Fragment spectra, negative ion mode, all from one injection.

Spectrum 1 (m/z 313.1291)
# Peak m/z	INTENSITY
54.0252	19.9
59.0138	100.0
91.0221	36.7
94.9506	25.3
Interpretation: The ion is C15H21O7-. Another ion of the same compound would help confirm this. (p = 0.90). Elutes at 1108 s. Energy setting: 30.
Peaks:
59.0138: C2H3O2-

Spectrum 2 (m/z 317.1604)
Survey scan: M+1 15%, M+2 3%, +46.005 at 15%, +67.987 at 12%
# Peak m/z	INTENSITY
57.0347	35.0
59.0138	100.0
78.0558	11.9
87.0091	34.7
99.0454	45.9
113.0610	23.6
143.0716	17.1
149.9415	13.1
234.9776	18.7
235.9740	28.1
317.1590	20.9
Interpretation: Best ion formula, uncertain: C15H25O7-. (p = 0.84). Elutes at 1110 s. Energy setting: 30.
Peaks:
317.1590: C15H25O7- (precursor)
143.0716: C7H11O3- (loss of C8H14O4)
113.0610: C6H9O2-
99.0454: C5H7O2-
87.0091: C3H3O3-
59.0138: C2H3O2-
57.0347: C3H5O-

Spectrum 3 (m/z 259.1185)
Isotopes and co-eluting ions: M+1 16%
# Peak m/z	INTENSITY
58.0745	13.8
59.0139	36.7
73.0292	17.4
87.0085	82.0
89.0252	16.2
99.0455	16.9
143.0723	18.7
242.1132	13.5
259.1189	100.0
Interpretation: The ion is C12H19O6-. (p = 1.00). Elutes at 1108 s. Energy setting: 30.
Peaks:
259.1189: C12H19O6- (precursor)
143.0723: C7H11O3- (loss of C5H8O3)
99.0455: C5H7O2- (loss of C7H12O4)
89.0252: C3H5O3- (loss of C9H14O3)
87.0085: C3H3O3- (loss of C9H16O3)
73.0292: C3H5O2- (loss of C9H14O4)
59.0139: C2H3O2-

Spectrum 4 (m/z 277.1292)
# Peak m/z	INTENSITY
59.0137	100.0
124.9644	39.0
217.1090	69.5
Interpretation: The ion is C12H21O7-. (p = 0.93). Elutes at 1109 s. Energy setting: 30.
Peaks:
217.1090: C10H17O5- (loss of C2H4O2)
59.0137: C2H3O2-

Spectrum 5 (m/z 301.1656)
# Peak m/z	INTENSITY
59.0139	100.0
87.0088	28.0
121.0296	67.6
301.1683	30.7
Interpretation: The ion is C15H25O6-. (p = 0.98). Elutes at 1110 s. Energy setting: 30.
Peaks:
301.1683: C15H25O6- (precursor)
121.0296: C7H5O2- (loss of C8H20O4)
87.0088: C3H3O3-
59.0139: C2H3O2-

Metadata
Source: Caenorhabditis elegans
MS platform: Thermo Orbitrap ID-X Tribrid
Time: day 1 adult
Medium: NGM plates with OP50, 51 mM NaCl
Material: whole worms (day 1 adults)
Genotype: osm-8(dr170) mutant
Method: negative mode lipidomics, C18
This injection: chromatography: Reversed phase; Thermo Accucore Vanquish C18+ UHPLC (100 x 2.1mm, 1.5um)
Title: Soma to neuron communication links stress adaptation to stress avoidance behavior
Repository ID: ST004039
